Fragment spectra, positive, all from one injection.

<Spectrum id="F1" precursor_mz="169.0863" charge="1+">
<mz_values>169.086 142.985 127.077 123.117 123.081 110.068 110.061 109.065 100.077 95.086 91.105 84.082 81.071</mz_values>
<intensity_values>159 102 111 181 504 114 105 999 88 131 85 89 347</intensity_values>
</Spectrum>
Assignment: Likely formula C9H12O3 ([M+H]+, ion C9H13O3+). Estimated probability 0.90. Observed at 0.7 min. Collision energy 30.
Structure candidates for C9H12O3 [M+H]+, most likely first: 3-methyl-2-(3-oxobutyl)-2H-furan-5-one, CC(=O)CCC1OC(=O)C=C1C, p=40%; 3,5-dimethyl-5-(2-oxopropyl)furan-2-one, CC(=O)CC1(C)C=C(C)C(=O)O1, p=10%; CC(=O)CCC1=C(C)COC1=O (in silico), p=5%; something else, p=45%
Assigned peaks: 81.071 C6H9+ loss of C3H4O3; 95.086 C7H11+ loss of C2H2O3; 109.065 C7H9O+ loss of C2H4O2; 123.081 C8H11O+ loss of CH2O2; 127.077 C7H11O2+ loss of C2H2O; 169.086 C9H13O3+ precursor

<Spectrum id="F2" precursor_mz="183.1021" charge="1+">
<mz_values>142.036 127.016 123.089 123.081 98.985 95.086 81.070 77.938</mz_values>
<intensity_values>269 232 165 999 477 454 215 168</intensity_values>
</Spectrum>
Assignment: The ion is C10H15O3+. Estimated probability 0.99. Observed at 0.9 min. Collision energy 30.
Assigned peaks: 81.070 C6H9+ loss of C4H6O3; 95.086 C7H11+ loss of C3H4O3; 123.081 C8H11O+ loss of C2H4O2

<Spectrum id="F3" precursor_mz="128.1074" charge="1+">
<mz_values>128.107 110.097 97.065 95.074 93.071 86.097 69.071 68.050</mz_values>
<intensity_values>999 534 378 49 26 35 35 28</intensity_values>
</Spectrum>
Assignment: Likely formula C7H13NO ([M+H]+, ion C7H14NO+). Estimated probability 0.91. Observed at 0.9 min. Collision energy 30.
Structure candidates for C7H13NO [M+H]+, most likely first: 5-methyliminohexan-2-one, CN=C(C)CCC(C)=O, p=21%; something else, p=79%
Assigned peaks: 68.050 C4H6N+ loss of C3H8O; 69.071 C5H9+ loss of C2H5NO; 86.097 C5H12N+ loss of C2H2O; 93.071 C7H9+ loss of H2O + NH3; 97.065 C6H9O+ loss of CH5N; 110.097 C7H12N+ loss of H2O; 128.107 C7H14NO+ precursor

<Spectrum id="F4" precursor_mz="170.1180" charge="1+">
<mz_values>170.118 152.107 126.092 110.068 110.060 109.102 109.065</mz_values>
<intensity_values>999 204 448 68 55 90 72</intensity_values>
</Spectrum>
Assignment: The ion is C9H16NO2+. Estimated probability 0.98. Observed at 1.0 min. Collision energy 30.
Assigned peaks: 109.065 C7H9O+ loss of C2H7NO; 109.102 C8H13+ loss of CH3NO2; 110.060 C6H8NO+ loss of C3H8O; 126.092 C7H12NO+ loss of C2H4O; 152.107 C9H14NO+ loss of H2O; 170.118 C9H16NO2+ precursor

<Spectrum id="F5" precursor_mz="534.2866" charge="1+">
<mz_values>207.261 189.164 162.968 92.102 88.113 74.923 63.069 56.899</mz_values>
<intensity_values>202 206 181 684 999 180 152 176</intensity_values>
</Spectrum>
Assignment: Not annotated. Observed at 1.0 min. Collision energy 30.

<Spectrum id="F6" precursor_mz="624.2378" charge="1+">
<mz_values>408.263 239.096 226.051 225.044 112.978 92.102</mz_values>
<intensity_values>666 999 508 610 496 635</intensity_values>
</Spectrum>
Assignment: No annotation. Observed at 1.0 min. Collision energy 30.

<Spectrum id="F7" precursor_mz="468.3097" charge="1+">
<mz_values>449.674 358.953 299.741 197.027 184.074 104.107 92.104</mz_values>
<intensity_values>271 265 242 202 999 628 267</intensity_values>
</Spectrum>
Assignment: [M+H]+ of LPC 14:0, C22H46NO7P (rule-based lipid annotation). The spectrum gives chain length, not branching or attachment site. Observed at 1.1 min. Collision energy 30.
Assigned peaks: 104.107 C5H14NO+; 184.074 C5H15NO4P+

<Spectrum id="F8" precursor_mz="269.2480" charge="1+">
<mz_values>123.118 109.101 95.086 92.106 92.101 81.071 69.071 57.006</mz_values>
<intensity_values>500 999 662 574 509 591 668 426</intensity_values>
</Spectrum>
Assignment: The ion is C17H33O2+. Estimated probability 1.00. Observed at 1.2 min. Collision energy 30.
Assigned peaks: 69.071 C5H9+; 81.071 C6H9+ loss of C11H24O2; 95.086 C7H11+ loss of C10H22O2; 109.101 C8H13+ loss of C9H20O2; 123.118 C9H15+ loss of C8H18O2

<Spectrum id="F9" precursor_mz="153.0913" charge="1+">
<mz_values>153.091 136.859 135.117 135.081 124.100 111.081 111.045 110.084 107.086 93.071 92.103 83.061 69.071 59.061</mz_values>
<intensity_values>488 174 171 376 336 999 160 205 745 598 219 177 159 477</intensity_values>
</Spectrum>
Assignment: The ion is C9H13O2+. Estimated probability 0.99. Observed at 1.2 min. Collision energy 30.
Assigned peaks: 69.071 C5H9+ loss of C4H4O2; 93.071 C7H9+ loss of C2H4O2; 107.086 C8H11+ loss of CH2O2; 111.045 C6H7O2+ loss of C3H6; 111.081 C7H11O+ loss of C2H2O; 135.081 C9H11O+ loss of H2O; 153.091 C9H13O2+ precursor

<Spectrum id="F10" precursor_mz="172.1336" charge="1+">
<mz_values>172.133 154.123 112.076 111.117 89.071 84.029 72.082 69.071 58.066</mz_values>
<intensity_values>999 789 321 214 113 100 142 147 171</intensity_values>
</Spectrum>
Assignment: The ion is C9H18NO2+. Estimated probability 0.99. Observed at 1.2 min. Collision energy 30.
Assigned peaks: 58.066 C3H8N+ loss of C6H10O2; 69.071 C5H9+ loss of C4H9NO2; 72.082 C4H10N+ loss of C5H8O2; 111.117 C8H15+ loss of CH3NO2; 112.076 C6H10NO+ loss of C3H8O; 154.123 C9H16NO+ loss of H2O; 172.133 C9H18NO2+ precursor

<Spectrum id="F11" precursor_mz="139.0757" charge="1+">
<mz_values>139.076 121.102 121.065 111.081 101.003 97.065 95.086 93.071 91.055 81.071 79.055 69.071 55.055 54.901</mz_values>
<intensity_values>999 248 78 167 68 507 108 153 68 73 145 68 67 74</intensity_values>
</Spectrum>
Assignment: The ion is C8H11O2+. Estimated probability 1.00. Observed at 1.3 min. Collision energy 30.
Structure candidates for C8H10O2 [M+H]+, most likely first: 2-Acetyl-3,5-dimethylfuran, CC(=O)c1oc(C)cc1C, p=5%; 3-Acetyl-2,5-dimethylfuran, CC(=O)c1cc(C)oc1C, p=5%; 1-(4,5-dimethylfuran-2-yl)ethanone, CC(=O)c1cc(C)c(C)o1, p=4%; [(E)-hex-2-en-4-ynyl] acetate, CC#CC=CCOC(C)=O, p=3%; something else, p=83%
Assigned peaks: 55.055 C4H7+ loss of C4H4O2; 69.071 C5H9+ loss of C3H2O2; 79.055 C6H7+ loss of C2H4O2; 81.071 C6H9+ loss of C2H2O2; 91.055 C7H7+ loss of CH4O2; 93.071 C7H9+ loss of CH2O2; 95.086 C7H11+ loss of CO2; 97.065 C6H9O+ loss of C2H2O; 111.081 C7H11O+ loss of CO; 121.065 C8H9O+ loss of H2O; 139.076 C8H11O2+ precursor

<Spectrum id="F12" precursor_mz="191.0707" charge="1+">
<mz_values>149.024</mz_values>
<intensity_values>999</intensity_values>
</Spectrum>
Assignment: The ion is C11H11O3+. Estimated probability 0.99. Observed at 1.4 min. Collision energy 30.
Assigned peaks: 149.024 C8H5O3+ loss of C3H6

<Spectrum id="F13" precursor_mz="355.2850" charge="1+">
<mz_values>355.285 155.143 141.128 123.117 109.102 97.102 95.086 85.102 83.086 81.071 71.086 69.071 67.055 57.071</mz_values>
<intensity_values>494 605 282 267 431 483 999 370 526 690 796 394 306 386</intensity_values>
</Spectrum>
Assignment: The ion is C21H39O4+. Estimated probability 1.00. Observed at 1.4 min. Collision energy 30.
Assigned peaks: 57.071 C4H9+; 67.055 C5H7+; 69.071 C5H9+; 71.086 C5H11+; 81.071 C6H9+; 83.086 C6H11+; 85.102 C6H13+; 95.086 C7H11+; 97.102 C7H13+; 109.102 C8H13+; 123.117 C9H15+; 141.128 C9H17O+; 155.143 C10H19O+; 355.285 C21H39O4+ precursor

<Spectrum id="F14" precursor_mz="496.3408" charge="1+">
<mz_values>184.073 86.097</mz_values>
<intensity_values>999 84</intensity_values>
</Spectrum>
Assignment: The ion is C24H51NO7P+. Estimated probability 1.00. Observed at 1.4 min. Collision energy 30.
Assigned peaks: 86.097 C5H12N+; 184.073 C5H15NO4P+

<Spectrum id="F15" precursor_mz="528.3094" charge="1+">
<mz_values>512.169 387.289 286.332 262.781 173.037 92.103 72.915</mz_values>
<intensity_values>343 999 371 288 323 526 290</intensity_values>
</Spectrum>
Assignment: lysophosphatidylethanolamine; LPE 22:5; C27H46NO7P; [M+H]+. Observed at 1.4 min. Collision energy 30.
Assigned peaks: 173.037 C7H10O3P+

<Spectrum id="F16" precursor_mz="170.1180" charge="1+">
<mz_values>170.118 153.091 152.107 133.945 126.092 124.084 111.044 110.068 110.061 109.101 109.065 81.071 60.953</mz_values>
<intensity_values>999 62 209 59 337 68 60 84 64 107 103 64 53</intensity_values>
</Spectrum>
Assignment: The ion is C9H16NO2+. Estimated probability 0.98. Observed at 1.5 min. Collision energy 30.
Assigned peaks: 81.071 C6H9+ loss of C3H7NO2; 109.065 C7H9O+ loss of C2H7NO; 109.101 C8H13+ loss of CH3NO2; 110.061 C6H8NO+ loss of C3H8O; 111.044 C6H7O2+ loss of C3H9N; 126.092 C7H12NO+ loss of C2H4O; 152.107 C9H14NO+ loss of H2O; 153.091 C9H13O2+ loss of NH3; 170.118 C9H16NO2+ precursor

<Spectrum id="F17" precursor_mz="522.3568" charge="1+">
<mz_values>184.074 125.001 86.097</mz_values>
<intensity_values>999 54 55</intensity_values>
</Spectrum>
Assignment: The ion is C26H53NO7P+. Estimated probability 1.00. Observed at 1.5 min. Collision energy 30.
Assigned peaks: 86.097 C5H12N+; 125.001 C2H6O4P+; 184.074 C5H15NO4P+

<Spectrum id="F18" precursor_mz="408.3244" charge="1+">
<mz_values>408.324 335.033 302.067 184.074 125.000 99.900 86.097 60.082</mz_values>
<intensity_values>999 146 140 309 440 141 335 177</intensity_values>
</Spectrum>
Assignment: The ion is C21H47NO4P+. Likely class: Organonitrogen compounds. Estimated probability 0.96. Observed at 1.5 min. Collision energy 30.
Assigned peaks: 60.082 C3H10N+; 86.097 C5H12N+; 125.000 C2H6O4P+; 184.074 C5H15NO4P+; 408.324 C21H47NO4P+ precursor

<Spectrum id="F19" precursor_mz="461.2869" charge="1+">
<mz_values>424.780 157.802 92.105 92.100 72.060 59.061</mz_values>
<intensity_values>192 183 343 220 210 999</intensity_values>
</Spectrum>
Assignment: Not annotated. Observed at 1.6 min. Collision energy 30.

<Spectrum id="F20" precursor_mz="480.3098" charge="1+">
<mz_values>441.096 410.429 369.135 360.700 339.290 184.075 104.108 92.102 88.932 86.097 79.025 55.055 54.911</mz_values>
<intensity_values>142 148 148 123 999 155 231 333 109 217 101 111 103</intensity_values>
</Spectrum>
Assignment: Ion formula probably C23H47NO7P+. Likely class: Glycerophospholipids. Estimated probability 0.84. Observed at 1.6 min. Collision energy 30.
Assigned peaks: 55.055 C4H7+; 86.097 C5H12N+; 104.108 C5H14NO+; 184.075 C5H15NO4P+; 339.290 C21H39O3+ loss of C2H8NO4P

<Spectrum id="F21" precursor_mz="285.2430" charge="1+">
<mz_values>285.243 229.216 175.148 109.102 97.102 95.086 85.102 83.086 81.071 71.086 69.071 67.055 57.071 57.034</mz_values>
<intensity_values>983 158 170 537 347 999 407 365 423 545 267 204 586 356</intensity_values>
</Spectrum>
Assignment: The ion is C17H33O3+. Estimated probability 1.00. Observed at 1.6 min. Collision energy 30.
Assigned peaks: 57.034 C3H5O+; 57.071 C4H9+; 67.055 C5H7+; 69.071 C5H9+; 71.086 C5H11+; 81.071 C6H9+; 83.086 C6H11+; 85.102 C6H13+; 95.086 C7H11+ loss of C10H22O3; 97.102 C7H13+ loss of C10H20O3; 109.102 C8H13+ loss of C9H20O3; 285.243 C17H33O3+ precursor

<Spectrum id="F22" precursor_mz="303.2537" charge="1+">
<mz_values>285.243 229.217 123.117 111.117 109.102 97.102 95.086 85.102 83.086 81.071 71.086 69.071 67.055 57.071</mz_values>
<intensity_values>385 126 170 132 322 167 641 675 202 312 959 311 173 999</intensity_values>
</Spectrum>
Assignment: MG 14:0, C17H34O4, [M+H]+ (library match). Branching and the place of the chain on the backbone are not determined. Observed at 1.6 min. Collision energy 30.
Assigned peaks: 57.071 C4H9+; 67.055 C5H7+; 69.071 C5H9+; 71.086 C5H11+; 81.071 C6H9+; 83.086 C6H11+; 85.102 C6H13+; 95.086 C7H11+; 97.102 C7H13+; 109.102 C8H13+ loss of C9H22O4; 111.117 C8H15+ loss of C9H20O4; 123.117 C9H15+ loss of C8H20O4; 229.217 C14H29O2+ loss of C3H6O2; 285.243 C17H33O3+ loss of H2O

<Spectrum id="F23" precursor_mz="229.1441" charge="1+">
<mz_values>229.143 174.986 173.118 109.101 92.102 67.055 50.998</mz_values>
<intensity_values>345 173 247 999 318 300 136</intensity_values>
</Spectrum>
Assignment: Likely formula C12H20O4 ([M+H]+, ion C12H21O4+). Estimated probability 0.92. Observed at 1.7 min. Collision energy 30.
Assigned peaks: 67.055 C5H7+ loss of C7H14O4; 109.101 C8H13+ loss of C4H8O4; 173.118 C9H17O3+ loss of C3H4O; 229.143 C12H21O4+ precursor

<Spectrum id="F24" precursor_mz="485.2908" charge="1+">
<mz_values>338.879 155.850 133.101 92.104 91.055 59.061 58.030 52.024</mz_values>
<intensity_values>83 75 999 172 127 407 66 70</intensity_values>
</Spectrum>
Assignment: Best structure, with high confidence: CCCc1ccc(C2OC(C(O)CO)C3OC(c4ccc(CCC)cc4)OC(CCC)C3O2)cc1 (C29H40O6, [M+H]+). Estimated probability 0.99. Observed at 1.8 min. Collision energy 30.
Structure candidates for C29H40O6 [M+H]+, most likely first: CCCc1ccc(C2OC(C(O)CO)C3OC(c4ccc(CCC)cc4)OC(CCC)C3O2)cc1, p=99%; something else, p=1%
Assigned peaks: 91.055 C7H7+ benzyl/tropylium; 133.101 C10H13+

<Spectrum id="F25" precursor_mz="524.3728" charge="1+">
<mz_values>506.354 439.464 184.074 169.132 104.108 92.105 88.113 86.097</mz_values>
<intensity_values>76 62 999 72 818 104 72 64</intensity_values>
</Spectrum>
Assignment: [M+H]+ of LPC 18:0, C26H54NO7P (rule-based lipid annotation). Observed at 1.8 min. Collision energy 30.
Assigned peaks: 86.097 C5H12N+; 88.113 C5H14N+; 104.108 C5H14NO+; 184.074 C5H15NO4P+

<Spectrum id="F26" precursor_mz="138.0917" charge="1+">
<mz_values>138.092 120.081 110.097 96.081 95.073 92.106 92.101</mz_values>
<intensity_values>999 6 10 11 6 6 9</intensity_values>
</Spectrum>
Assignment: The ion is C8H12NO+. Estimated probability 0.98. Observed at 1.8 min. Collision energy 30.
Assigned peaks: 96.081 C6H10N+ loss of C2H2O; 110.097 C7H12N+ loss of CO; 120.081 C8H10N+ loss of H2O; 138.092 C8H12NO+ precursor

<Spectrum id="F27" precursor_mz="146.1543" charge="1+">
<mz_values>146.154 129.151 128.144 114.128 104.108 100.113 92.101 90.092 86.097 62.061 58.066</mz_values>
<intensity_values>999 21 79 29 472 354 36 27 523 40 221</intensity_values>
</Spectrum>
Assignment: Likely formula C8H19NO ([M+H]+, ion C8H20NO+). Estimated probability 0.90. Observed at 1.9 min. Collision energy 30.
Structure candidates for C8H19NO [M+H]+, most likely first: N-ethyl-N-propylpropan-1-amine oxide, CCC[N+]([O-])(CC)CCC, p=31%; CCCC[N+](C)([O-])CCC (in silico), p=6%; something else, p=63%
Assigned peaks: 58.066 C3H8N+ loss of C5H12O; 62.061 C2H8NO+ loss of C6H12; 86.097 C5H12N+ loss of C3H8O; 90.092 C4H12NO+ loss of C4H8; 100.113 C6H14N+ loss of C2H6O; 104.108 C5H14NO+ loss of C3H6; 114.128 C7H16N+ loss of CH4O; 128.144 C8H18N+ loss of H2O; 146.154 C8H20NO+ precursor

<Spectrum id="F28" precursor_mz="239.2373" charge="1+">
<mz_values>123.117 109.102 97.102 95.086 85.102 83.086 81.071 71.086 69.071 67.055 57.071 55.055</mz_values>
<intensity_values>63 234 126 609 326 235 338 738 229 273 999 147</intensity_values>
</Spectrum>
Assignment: The ion is C16H31O+. Estimated probability 1.00. Observed at 1.9 min. Collision energy 30.
Assigned peaks: 55.055 C4H7+ loss of C12H24O; 57.071 C4H9+ loss of C12H22O; 67.055 C5H7+ loss of C11H24O; 69.071 C5H9+ loss of C11H22O; 71.086 C5H11+ loss of C11H20O; 81.071 C6H9+ loss of C10H22O; 83.086 C6H11+ loss of C10H20O; 85.102 C6H13+ loss of C10H18O; 95.086 C7H11+ loss of C9H20O; 97.102 C7H13+ loss of C9H18O; 109.102 C8H13+ loss of C8H18O; 123.117 C9H15+ loss of C7H16O

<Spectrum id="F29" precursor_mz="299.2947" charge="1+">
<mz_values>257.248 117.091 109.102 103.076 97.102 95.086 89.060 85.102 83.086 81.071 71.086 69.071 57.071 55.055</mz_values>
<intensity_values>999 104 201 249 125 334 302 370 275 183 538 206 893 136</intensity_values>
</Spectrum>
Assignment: Likely formula C19H38O2 ([M+H]+, ion C19H39O2+). Estimated probability 0.93. Observed at 1.9 min. Collision energy 30.
Assigned peaks: 55.055 C4H7+; 57.071 C4H9+; 69.071 C5H9+; 71.086 C5H11+; 81.071 C6H9+; 83.086 C6H11+; 85.102 C6H13+; 95.086 C7H11+; 97.102 C7H13+; 103.076 C5H11O2+ loss of C14H28; 109.102 C8H13+ loss of C11H26O2; 117.091 C6H13O2+ loss of C13H26; 257.248 C16H33O2+ loss of C3H6

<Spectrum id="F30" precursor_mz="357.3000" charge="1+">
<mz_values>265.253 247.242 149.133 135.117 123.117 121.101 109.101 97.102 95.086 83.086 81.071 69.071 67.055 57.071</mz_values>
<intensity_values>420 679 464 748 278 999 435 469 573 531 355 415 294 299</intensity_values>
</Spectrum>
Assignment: [M+H]+ of MG 18:1, C21H40O4. Estimated probability 0.94. Observed at 2.0 min. Collision energy 30.
Assigned peaks: 57.071 C4H9+; 67.055 C5H7+; 69.071 C5H9+; 81.071 C6H9+; 83.086 C6H11+; 95.086 C7H11+; 97.102 C7H13+; 109.101 C8H13+; 121.101 C9H13+; 123.117 C9H15+; 135.117 C10H15+; 149.133 C11H17+; 265.253 C18H33O+ loss of C3H8O3

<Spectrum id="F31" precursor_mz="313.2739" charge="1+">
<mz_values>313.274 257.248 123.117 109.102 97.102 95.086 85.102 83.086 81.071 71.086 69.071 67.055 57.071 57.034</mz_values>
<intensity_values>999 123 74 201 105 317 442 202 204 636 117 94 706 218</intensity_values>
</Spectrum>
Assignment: The ion is C19H37O3+. Likely class: Glycerolipids. Estimated probability 1.00. Observed at 2.0 min. Collision energy 30.
Assigned peaks: 57.034 C3H5O+; 57.071 C4H9+; 67.055 C5H7+; 69.071 C5H9+; 71.086 C5H11+; 81.071 C6H9+; 83.086 C6H11+; 85.102 C6H13+; 95.086 C7H11+; 97.102 C7H13+; 109.102 C8H13+; 123.117 C9H15+ loss of C10H22O3; 257.248 C16H33O2+ loss of C3H4O; 313.274 C19H37O3+ precursor

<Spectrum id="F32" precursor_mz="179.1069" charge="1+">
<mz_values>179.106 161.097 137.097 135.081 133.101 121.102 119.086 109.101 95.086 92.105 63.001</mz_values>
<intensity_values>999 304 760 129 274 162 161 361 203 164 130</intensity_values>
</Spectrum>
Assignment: The ion is C11H15O2+. Estimated probability 1.00. Observed at 2.1 min. Collision energy 30.
Assigned peaks: 95.086 C7H11+ loss of C4H4O2; 109.101 C8H13+ loss of C3H2O2; 119.086 C9H11+ loss of C2H4O2; 121.102 C9H13+ loss of C2H2O2; 133.101 C10H13+ loss of CH2O2; 135.081 C9H11O+ loss of C2H4O; 137.097 C9H13O+ loss of C2H2O; 161.097 C11H13O+ loss of H2O; 179.106 C11H15O2+ precursor

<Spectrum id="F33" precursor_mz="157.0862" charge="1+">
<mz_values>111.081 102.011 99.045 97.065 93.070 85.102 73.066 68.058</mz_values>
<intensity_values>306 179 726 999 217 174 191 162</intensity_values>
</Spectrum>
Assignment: The ion is C8H13O3+. Estimated probability 0.99. Observed at 2.1 min. Collision energy 30.
Assigned peaks: 73.066 C4H9O+ loss of C4H4O2; 85.102 C6H13+ loss of C2O3; 93.070 C7H9+ loss of CH2O2 + H2O; 97.065 C6H9O+ loss of C2H4O2; 99.045 C5H7O2+ loss of C3H6O; 111.081 C7H11O+ loss of CH2O2

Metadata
Sample origin: Homo sapiens
MS platform: Thermo Q Exactive Orbitrap
Material: melanoma cells
Method: positive ion mode, C18 reversed phase
Extract: methanol
Strain: A375
This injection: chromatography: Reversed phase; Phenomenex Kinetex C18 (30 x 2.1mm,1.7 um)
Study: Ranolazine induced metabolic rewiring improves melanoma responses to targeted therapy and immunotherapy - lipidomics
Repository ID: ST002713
